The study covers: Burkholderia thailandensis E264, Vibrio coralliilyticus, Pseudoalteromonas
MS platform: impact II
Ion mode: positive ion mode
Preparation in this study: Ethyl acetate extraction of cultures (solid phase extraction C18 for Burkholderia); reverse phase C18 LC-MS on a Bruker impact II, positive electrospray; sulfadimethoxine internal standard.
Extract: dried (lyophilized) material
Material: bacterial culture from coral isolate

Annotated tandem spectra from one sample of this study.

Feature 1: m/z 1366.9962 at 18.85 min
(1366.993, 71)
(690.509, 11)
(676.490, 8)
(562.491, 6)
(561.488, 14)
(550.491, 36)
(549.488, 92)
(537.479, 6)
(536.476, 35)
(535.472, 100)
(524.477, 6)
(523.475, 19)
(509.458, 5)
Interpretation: No annotation.

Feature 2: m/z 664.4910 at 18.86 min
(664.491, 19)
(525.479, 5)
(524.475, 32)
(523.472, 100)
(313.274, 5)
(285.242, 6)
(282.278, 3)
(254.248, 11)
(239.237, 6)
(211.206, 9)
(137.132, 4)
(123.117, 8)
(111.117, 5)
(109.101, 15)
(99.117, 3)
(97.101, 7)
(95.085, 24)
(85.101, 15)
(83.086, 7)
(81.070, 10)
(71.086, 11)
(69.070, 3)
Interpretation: Level 3: PE 30:0 | C35H70NO8P | [M+H]+.
Annotated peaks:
- m/z 71.086 C5H11+
- m/z 81.070 C6H9+
- m/z 83.086 C6H11+
- m/z 85.101 C6H13+
- m/z 95.085 C7H11+
- m/z 97.101 C7H13+
- m/z 109.101 C8H13+
- m/z 111.117 C8H15+
- m/z 123.117 C9H15+
- m/z 137.132 C10H17+
- m/z 211.206 C14H27O+
- m/z 239.237 C16H31O+
- m/z 254.248 C16H32NO+
- m/z 285.242 C17H33O3+
- m/z 313.274 C19H37O3+
- m/z 523.472 C33H63O4+
- m/z 664.491 C35H71NO8P+ (precursor)

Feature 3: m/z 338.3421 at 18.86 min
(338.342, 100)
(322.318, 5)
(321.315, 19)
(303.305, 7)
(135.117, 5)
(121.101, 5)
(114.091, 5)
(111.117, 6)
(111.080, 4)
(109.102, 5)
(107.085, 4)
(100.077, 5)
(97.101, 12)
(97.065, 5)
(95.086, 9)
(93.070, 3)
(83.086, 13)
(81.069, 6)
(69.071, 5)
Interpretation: Composition C22H44NO+; not identified further. Class: Fatty Acyls.
Annotated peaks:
- m/z 69.071 C5H9+
- m/z 81.069 C6H9+
- m/z 83.086 C6H11+
- m/z 93.070 C7H9+
- m/z 95.086 C7H11+
- m/z 97.065 C6H9O+
- m/z 97.101 C7H13+
- m/z 100.077 C5H10NO+
- m/z 107.085 C8H11+
- m/z 109.102 C8H13+
- m/z 111.080 C7H11O+
- m/z 111.117 C8H15+
- m/z 114.091 C6H12NO+
- m/z 121.101 C9H13+
- m/z 135.117 C10H15+
- m/z 303.305 C22H39+ loss of H2O + NH3
- m/z 321.315 C22H41O+ loss of NH3
- m/z 338.342 C22H44NO+ (precursor)

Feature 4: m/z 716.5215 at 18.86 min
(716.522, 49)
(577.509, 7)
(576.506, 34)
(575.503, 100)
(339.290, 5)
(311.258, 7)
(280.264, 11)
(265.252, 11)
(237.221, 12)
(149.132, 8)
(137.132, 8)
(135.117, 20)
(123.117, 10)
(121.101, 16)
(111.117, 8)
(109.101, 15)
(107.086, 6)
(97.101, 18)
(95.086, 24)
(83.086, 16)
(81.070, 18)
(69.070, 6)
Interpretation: [M+H]+ of PE 34:2, C39H74NO8P (rule-based lipid annotation).
Annotated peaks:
- m/z 69.070 C5H9+
- m/z 81.070 C6H9+
- m/z 83.086 C6H11+
- m/z 95.086 C7H11+
- m/z 97.101 C7H13+
- m/z 107.086 C8H11+
- m/z 109.101 C8H13+
- m/z 111.117 C8H15+
- m/z 121.101 C9H13+
- m/z 123.117 C9H15+
- m/z 135.117 C10H15+
- m/z 137.132 C10H17+
- m/z 149.132 C11H17+
- m/z 237.221 C16H29O+
- m/z 265.252 C18H33O+
- m/z 280.264 C18H34NO+
- m/z 311.258 C19H35O3+
- m/z 339.290 C21H39O3+
- m/z 575.503 C37H67O4+
- m/z 716.522 C39H75NO8P+ (precursor)

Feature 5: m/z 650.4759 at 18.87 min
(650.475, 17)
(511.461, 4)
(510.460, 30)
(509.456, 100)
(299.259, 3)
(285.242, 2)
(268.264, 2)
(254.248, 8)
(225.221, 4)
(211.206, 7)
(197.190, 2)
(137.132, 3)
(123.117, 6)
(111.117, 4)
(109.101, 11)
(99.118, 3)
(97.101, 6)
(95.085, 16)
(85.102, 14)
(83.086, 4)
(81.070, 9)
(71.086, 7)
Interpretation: [M+H]+ of PE 29:0, C34H68NO8P (rule-based lipid annotation). Sum composition; the individual chains are not resolved.
Annotated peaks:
- m/z 71.086 C5H11+
- m/z 81.070 C6H9+
- m/z 83.086 C6H11+
- m/z 85.102 C6H13+
- m/z 95.085 C7H11+
- m/z 97.101 C7H13+
- m/z 109.101 C8H13+
- m/z 123.117 C9H15+
- m/z 211.206 C14H27O+
- m/z 254.248 C16H32NO+
- m/z 509.456 C32H61O4+
- m/z 650.475 C34H69NO8P+ (precursor)

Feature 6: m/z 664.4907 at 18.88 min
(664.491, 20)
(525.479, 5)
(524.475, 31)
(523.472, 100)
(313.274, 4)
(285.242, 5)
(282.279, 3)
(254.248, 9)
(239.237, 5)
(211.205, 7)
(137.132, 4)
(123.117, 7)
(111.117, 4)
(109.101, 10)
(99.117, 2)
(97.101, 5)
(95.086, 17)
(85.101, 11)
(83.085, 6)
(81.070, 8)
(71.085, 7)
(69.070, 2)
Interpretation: PE 30:0, C35H70NO8P, [M+H]+; phosphatidylethanolamine by its class-specific fragments.
Annotated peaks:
- m/z 71.085 C5H11+
- m/z 81.070 C6H9+
- m/z 83.085 C6H11+
- m/z 85.101 C6H13+
- m/z 95.086 C7H11+
- m/z 97.101 C7H13+
- m/z 109.101 C8H13+
- m/z 123.117 C9H15+
- m/z 211.205 C14H27O+
- m/z 239.237 C16H31O+
- m/z 254.248 C16H32NO+
- m/z 285.242 C17H33O3+
- m/z 523.472 C33H63O4+
- m/z 664.491 C35H71NO8P+ (precursor)

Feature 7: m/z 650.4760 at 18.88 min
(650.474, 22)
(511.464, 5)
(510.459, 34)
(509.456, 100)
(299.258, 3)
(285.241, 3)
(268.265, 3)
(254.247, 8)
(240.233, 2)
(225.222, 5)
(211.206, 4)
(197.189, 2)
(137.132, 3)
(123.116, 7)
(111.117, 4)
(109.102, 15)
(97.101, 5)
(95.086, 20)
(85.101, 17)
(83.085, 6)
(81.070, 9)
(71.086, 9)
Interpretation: [M+H]+ of PE 29:0, C34H68NO8P (rule-based lipid annotation).
Annotated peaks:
- m/z 71.086 C5H11+
- m/z 81.070 C6H9+
- m/z 83.085 C6H11+
- m/z 85.101 C6H13+
- m/z 95.086 C7H11+
- m/z 97.101 C7H13+
- m/z 109.102 C8H13+
- m/z 123.116 C9H15+
- m/z 211.206 C14H27O+
- m/z 225.222 C15H29O+
- m/z 254.247 C16H32NO+
- m/z 509.456 C32H61O4+
- m/z 650.474 C34H69NO8P+ (precursor)

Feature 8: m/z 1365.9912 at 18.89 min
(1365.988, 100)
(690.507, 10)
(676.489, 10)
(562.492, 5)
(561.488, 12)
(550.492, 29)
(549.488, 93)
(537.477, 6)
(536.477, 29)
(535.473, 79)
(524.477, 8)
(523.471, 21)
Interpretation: No annotation.

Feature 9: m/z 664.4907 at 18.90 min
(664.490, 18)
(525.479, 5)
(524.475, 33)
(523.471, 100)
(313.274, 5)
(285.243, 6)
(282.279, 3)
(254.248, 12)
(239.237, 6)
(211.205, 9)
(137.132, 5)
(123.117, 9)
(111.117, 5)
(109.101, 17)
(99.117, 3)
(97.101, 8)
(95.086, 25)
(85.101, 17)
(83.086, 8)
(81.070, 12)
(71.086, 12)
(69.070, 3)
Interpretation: [M+H]+ of PE 30:0, C35H70NO8P (rule-based lipid annotation).
Annotated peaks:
- m/z 71.086 C5H11+
- m/z 81.070 C6H9+
- m/z 83.086 C6H11+
- m/z 85.101 C6H13+
- m/z 95.086 C7H11+
- m/z 97.101 C7H13+
- m/z 109.101 C8H13+
- m/z 111.117 C8H15+
- m/z 123.117 C9H15+
- m/z 137.132 C10H17+
- m/z 211.205 C14H27O+
- m/z 239.237 C16H31O+
- m/z 254.248 C16H32NO+
- m/z 285.243 C17H33O3+
- m/z 313.274 C19H37O3+
- m/z 523.471 C33H63O4+
- m/z 664.490 C35H71NO8P+ (precursor)

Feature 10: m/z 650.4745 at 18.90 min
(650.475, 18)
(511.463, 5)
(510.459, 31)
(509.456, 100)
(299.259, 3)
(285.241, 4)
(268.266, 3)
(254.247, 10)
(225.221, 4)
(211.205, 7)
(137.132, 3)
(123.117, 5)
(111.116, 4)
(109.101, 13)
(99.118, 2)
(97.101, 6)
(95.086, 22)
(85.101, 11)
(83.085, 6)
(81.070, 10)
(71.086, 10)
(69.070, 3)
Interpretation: Level 3: PE 29:0 | C34H68NO8P | [M+H]+.
Annotated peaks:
- m/z 71.086 C5H11+
- m/z 81.070 C6H9+
- m/z 83.085 C6H11+
- m/z 85.101 C6H13+
- m/z 95.086 C7H11+
- m/z 97.101 C7H13+
- m/z 109.101 C8H13+
- m/z 123.117 C9H15+
- m/z 211.205 C14H27O+
- m/z 225.221 C15H29O+
- m/z 254.247 C16H32NO+
- m/z 509.456 C32H61O4+
- m/z 650.475 C34H69NO8P+ (precursor)

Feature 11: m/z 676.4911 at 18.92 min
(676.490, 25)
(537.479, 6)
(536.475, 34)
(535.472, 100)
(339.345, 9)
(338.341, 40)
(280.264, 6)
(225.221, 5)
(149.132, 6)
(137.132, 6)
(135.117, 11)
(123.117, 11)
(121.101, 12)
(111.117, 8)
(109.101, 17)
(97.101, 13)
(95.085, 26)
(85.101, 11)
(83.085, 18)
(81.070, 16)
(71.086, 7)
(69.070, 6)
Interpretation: Level 3: PE 31:1 | C36H70NO8P | [M+H]+.
Annotated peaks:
- m/z 69.070 C5H9+
- m/z 71.086 C5H11+
- m/z 81.070 C6H9+
- m/z 83.085 C6H11+
- m/z 85.101 C6H13+
- m/z 95.085 C7H11+
- m/z 97.101 C7H13+
- m/z 109.101 C8H13+
- m/z 111.117 C8H15+
- m/z 121.101 C9H13+
- m/z 123.117 C9H15+
- m/z 135.117 C10H15+
- m/z 137.132 C10H17+
- m/z 149.132 C11H17+
- m/z 225.221 C15H29O+
- m/z 280.264 C18H34NO+
- m/z 338.341 C22H44NO+
- m/z 535.472 C34H63O4+
- m/z 676.490 C36H71NO8P+ (precursor)

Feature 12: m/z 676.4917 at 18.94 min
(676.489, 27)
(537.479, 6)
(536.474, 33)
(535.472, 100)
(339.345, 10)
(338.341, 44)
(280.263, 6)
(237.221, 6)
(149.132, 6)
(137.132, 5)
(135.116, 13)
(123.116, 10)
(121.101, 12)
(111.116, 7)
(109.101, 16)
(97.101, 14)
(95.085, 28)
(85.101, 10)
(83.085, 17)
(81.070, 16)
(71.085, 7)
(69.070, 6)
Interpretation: [M+H]+ of PE 31:1, C36H70NO8P (rule-based lipid annotation).
Annotated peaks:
- m/z 69.070 C5H9+
- m/z 71.085 C5H11+
- m/z 81.070 C6H9+
- m/z 83.085 C6H11+
- m/z 85.101 C6H13+
- m/z 95.085 C7H11+
- m/z 97.101 C7H13+
- m/z 109.101 C8H13+
- m/z 111.116 C8H15+
- m/z 121.101 C9H13+
- m/z 123.116 C9H15+
- m/z 135.116 C10H15+
- m/z 137.132 C10H17+
- m/z 149.132 C11H17+
- m/z 237.221 C16H29O+
- m/z 280.263 C18H34NO+
- m/z 338.341 C22H44NO+
- m/z 535.472 C34H63O4+
- m/z 676.489 C36H71NO8P+ (precursor)

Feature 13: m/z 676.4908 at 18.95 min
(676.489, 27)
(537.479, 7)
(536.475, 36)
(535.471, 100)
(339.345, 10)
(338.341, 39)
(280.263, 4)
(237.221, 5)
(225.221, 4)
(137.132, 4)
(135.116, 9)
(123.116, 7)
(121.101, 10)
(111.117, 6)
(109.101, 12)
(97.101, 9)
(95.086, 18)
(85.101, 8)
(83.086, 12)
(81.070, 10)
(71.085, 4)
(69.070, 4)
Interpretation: Fragments are those of a phosphatidylethanolamine. Mass fits PE 31:1, C36H70NO8P, as [M+H]+.
Annotated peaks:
- m/z 69.070 C5H9+
- m/z 71.085 C5H11+
- m/z 81.070 C6H9+
- m/z 83.086 C6H11+
- m/z 85.101 C6H13+
- m/z 95.086 C7H11+
- m/z 97.101 C7H13+
- m/z 109.101 C8H13+
- m/z 111.117 C8H15+
- m/z 121.101 C9H13+
- m/z 123.116 C9H15+
- m/z 135.116 C10H15+
- m/z 225.221 C15H29O+
- m/z 237.221 C16H29O+
- m/z 280.263 C18H34NO+
- m/z 338.341 C22H44NO+
- m/z 535.471 C34H63O4+
- m/z 676.489 C36H71NO8P+ (precursor)

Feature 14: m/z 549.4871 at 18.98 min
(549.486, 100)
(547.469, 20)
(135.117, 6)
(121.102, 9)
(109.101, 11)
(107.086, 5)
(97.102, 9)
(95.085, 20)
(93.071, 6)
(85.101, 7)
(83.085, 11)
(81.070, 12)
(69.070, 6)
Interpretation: Composition C35H65O4+; not identified further.
Annotated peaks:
- m/z 69.070 C5H9+
- m/z 81.070 C6H9+
- m/z 83.085 C6H11+
- m/z 85.101 C6H13+
- m/z 93.071 C7H9+
- m/z 95.085 C7H11+
- m/z 97.102 C7H13+
- m/z 107.086 C8H11+
- m/z 109.101 C8H13+
- m/z 121.102 C9H13+
- m/z 135.117 C10H15+
- m/z 549.486 C35H65O4+ (precursor)

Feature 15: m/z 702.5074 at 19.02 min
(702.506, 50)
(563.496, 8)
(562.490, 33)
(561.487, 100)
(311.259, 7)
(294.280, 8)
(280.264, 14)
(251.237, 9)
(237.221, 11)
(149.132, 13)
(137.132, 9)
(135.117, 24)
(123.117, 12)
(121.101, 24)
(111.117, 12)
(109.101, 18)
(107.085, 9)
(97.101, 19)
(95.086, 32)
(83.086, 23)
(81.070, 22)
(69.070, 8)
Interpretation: Fragments are those of a phosphatidylethanolamine. Mass fits PE 33:2, C38H72NO8P, as [M+H]+.
Annotated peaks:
- m/z 69.070 C5H9+
- m/z 81.070 C6H9+
- m/z 83.086 C6H11+
- m/z 95.086 C7H11+
- m/z 97.101 C7H13+
- m/z 107.085 C8H11+
- m/z 109.101 C8H13+
- m/z 111.117 C8H15+
- m/z 121.101 C9H13+
- m/z 123.117 C9H15+
- m/z 135.117 C10H15+
- m/z 137.132 C10H17+
- m/z 149.132 C11H17+
- m/z 237.221 C16H29O+
- m/z 251.237 C17H31O+
- m/z 280.264 C18H34NO+
- m/z 294.280 C19H36NO+
- m/z 311.259 C19H35O3+
- m/z 561.487 C36H65O4+
- m/z 702.506 C38H73NO8P+ (precursor)

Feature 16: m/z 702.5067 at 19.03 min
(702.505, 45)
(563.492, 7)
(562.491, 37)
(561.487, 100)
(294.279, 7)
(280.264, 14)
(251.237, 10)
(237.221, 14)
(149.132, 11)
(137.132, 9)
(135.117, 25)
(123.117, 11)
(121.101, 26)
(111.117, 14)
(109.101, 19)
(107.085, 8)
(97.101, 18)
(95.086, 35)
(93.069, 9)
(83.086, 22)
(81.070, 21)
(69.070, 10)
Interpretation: PE 33:2, C38H72NO8P, [M+H]+; phosphatidylethanolamine by its class-specific fragments.
Annotated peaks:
- m/z 69.070 C5H9+
- m/z 81.070 C6H9+
- m/z 83.086 C6H11+
- m/z 93.069 C7H9+
- m/z 95.086 C7H11+
- m/z 97.101 C7H13+
- m/z 107.085 C8H11+
- m/z 109.101 C8H13+
- m/z 111.117 C8H15+
- m/z 121.101 C9H13+
- m/z 123.117 C9H15+
- m/z 135.117 C10H15+
- m/z 137.132 C10H17+
- m/z 149.132 C11H17+
- m/z 237.221 C16H29O+
- m/z 251.237 C17H31O+
- m/z 280.264 C18H34NO+
- m/z 294.279 C19H36NO+
- m/z 561.487 C36H65O4+
- m/z 702.505 C38H73NO8P+ (precursor)

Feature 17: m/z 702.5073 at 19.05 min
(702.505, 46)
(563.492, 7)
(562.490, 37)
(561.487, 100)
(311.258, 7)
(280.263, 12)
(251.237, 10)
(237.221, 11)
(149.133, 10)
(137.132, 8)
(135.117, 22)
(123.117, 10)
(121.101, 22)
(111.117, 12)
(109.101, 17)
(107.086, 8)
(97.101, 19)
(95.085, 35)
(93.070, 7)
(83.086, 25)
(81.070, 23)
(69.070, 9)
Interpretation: Level 3: PE 33:2 | C38H72NO8P | [M+H]+. Only the total of carbons and double bonds is known.
Annotated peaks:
- m/z 69.070 C5H9+
- m/z 81.070 C6H9+
- m/z 83.086 C6H11+
- m/z 93.070 C7H9+
- m/z 95.085 C7H11+
- m/z 97.101 C7H13+
- m/z 107.086 C8H11+
- m/z 109.101 C8H13+
- m/z 111.117 C8H15+
- m/z 121.101 C9H13+
- m/z 123.117 C9H15+
- m/z 135.117 C10H15+
- m/z 137.132 C10H17+
- m/z 149.133 C11H17+
- m/z 237.221 C16H29O+
- m/z 251.237 C17H31O+
- m/z 280.263 C18H34NO+
- m/z 311.258 C19H35O3+
- m/z 561.487 C36H65O4+
- m/z 702.505 C38H73NO8P+ (precursor)

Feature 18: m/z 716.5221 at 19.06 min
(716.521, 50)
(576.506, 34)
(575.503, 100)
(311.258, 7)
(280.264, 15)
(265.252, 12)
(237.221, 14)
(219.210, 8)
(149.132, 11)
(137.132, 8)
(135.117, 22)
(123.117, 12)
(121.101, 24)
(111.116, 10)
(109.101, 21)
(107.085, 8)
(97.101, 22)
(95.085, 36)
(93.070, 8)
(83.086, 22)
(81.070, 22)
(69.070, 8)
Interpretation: PE 34:2, C39H74NO8P, [M+H]+; phosphatidylethanolamine by its class-specific fragments.
Annotated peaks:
- m/z 69.070 C5H9+
- m/z 81.070 C6H9+
- m/z 83.086 C6H11+
- m/z 93.070 C7H9+
- m/z 95.085 C7H11+
- m/z 97.101 C7H13+
- m/z 107.085 C8H11+
- m/z 109.101 C8H13+
- m/z 111.116 C8H15+
- m/z 121.101 C9H13+
- m/z 123.117 C9H15+
- m/z 135.117 C10H15+
- m/z 137.132 C10H17+
- m/z 149.132 C11H17+
- m/z 219.210 C16H27+
- m/z 237.221 C16H29O+
- m/z 265.252 C18H33O+
- m/z 280.264 C18H34NO+
- m/z 311.258 C19H35O3+
- m/z 575.503 C37H67O4+
- m/z 716.521 C39H75NO8P+ (precursor)

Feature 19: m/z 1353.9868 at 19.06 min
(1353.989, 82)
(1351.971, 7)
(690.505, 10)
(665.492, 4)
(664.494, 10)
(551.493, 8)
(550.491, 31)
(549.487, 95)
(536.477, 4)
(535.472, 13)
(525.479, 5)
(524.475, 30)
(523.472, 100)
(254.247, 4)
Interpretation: Not annotated.

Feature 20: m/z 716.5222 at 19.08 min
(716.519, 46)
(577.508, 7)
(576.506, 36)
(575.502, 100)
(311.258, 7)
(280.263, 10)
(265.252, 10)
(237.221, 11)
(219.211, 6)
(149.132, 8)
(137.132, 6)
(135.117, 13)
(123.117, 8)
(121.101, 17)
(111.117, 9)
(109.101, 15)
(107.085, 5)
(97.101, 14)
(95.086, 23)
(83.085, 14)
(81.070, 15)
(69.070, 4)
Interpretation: Fragments are those of a phosphatidylethanolamine. Mass fits PE 34:2, C39H74NO8P, as [M+H]+.
Annotated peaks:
- m/z 69.070 C5H9+
- m/z 81.070 C6H9+
- m/z 83.085 C6H11+
- m/z 95.086 C7H11+
- m/z 97.101 C7H13+
- m/z 107.085 C8H11+
- m/z 109.101 C8H13+
- m/z 111.117 C8H15+
- m/z 121.101 C9H13+
- m/z 123.117 C9H15+
- m/z 135.117 C10H15+
- m/z 137.132 C10H17+
- m/z 149.132 C11H17+
- m/z 219.211 C16H27+
- m/z 237.221 C16H29O+
- m/z 265.252 C18H33O+
- m/z 280.263 C18H34NO+
- m/z 311.258 C19H35O3+
- m/z 575.502 C37H67O4+
- m/z 716.519 C39H75NO8P+ (precursor)

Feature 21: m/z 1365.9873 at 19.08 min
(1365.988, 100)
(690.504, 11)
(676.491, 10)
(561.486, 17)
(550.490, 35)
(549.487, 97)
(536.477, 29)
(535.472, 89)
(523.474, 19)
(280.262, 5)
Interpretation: No confident match or formula.

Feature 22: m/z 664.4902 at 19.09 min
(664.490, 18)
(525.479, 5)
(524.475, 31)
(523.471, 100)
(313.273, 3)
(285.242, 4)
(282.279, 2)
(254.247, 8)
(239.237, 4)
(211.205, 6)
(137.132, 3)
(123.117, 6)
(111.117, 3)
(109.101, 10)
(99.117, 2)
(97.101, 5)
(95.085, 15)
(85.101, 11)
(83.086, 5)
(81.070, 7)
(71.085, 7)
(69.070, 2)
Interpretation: [M+H]+ of PE 30:0, C35H70NO8P (rule-based lipid annotation). Only the total of carbons and double bonds is known.
Annotated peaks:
- m/z 71.085 C5H11+
- m/z 81.070 C6H9+
- m/z 83.086 C6H11+
- m/z 85.101 C6H13+
- m/z 95.085 C7H11+
- m/z 97.101 C7H13+
- m/z 109.101 C8H13+
- m/z 123.117 C9H15+
- m/z 211.205 C14H27O+
- m/z 239.237 C16H31O+
- m/z 254.247 C16H32NO+
- m/z 523.471 C33H63O4+
- m/z 664.490 C35H71NO8P+ (precursor)

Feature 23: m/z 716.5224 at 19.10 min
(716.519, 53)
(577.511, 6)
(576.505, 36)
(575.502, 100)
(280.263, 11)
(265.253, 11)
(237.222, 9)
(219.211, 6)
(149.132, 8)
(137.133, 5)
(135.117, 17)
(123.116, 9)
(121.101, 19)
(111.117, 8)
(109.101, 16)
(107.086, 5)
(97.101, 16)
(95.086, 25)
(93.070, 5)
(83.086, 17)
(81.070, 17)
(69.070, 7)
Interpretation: Level 3: PE 34:2 | C39H74NO8P | [M+H]+.
Annotated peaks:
- m/z 69.070 C5H9+
- m/z 81.070 C6H9+
- m/z 83.086 C6H11+
- m/z 93.070 C7H9+
- m/z 95.086 C7H11+
- m/z 97.101 C7H13+
- m/z 107.086 C8H11+
- m/z 109.101 C8H13+
- m/z 111.117 C8H15+
- m/z 121.101 C9H13+
- m/z 123.116 C9H15+
- m/z 135.117 C10H15+
- m/z 137.133 C10H17+
- m/z 149.132 C11H17+
- m/z 219.211 C16H27+
- m/z 237.222 C16H29O+
- m/z 265.253 C18H33O+
- m/z 280.263 C18H34NO+
- m/z 575.502 C37H67O4+
- m/z 716.519 C39H75NO8P+ (precursor)

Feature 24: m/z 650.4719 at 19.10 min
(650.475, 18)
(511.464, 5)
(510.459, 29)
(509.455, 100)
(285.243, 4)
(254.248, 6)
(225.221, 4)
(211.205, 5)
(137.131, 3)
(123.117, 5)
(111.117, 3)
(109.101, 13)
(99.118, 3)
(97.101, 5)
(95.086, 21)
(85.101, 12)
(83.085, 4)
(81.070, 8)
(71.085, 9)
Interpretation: PE 29:0, C34H68NO8P, [M+H]+; phosphatidylethanolamine by its class-specific fragments.
Annotated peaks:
- m/z 71.085 C5H11+
- m/z 81.070 C6H9+
- m/z 83.085 C6H11+
- m/z 85.101 C6H13+
- m/z 95.086 C7H11+
- m/z 97.101 C7H13+
- m/z 109.101 C8H13+
- m/z 123.117 C9H15+
- m/z 211.205 C14H27O+
- m/z 225.221 C15H29O+
- m/z 254.248 C16H32NO+
- m/z 509.455 C32H61O4+
- m/z 650.475 C34H69NO8P+ (precursor)

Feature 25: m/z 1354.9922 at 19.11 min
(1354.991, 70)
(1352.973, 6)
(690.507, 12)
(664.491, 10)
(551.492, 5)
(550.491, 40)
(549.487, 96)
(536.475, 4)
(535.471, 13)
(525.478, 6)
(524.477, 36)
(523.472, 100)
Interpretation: No confident match or formula.
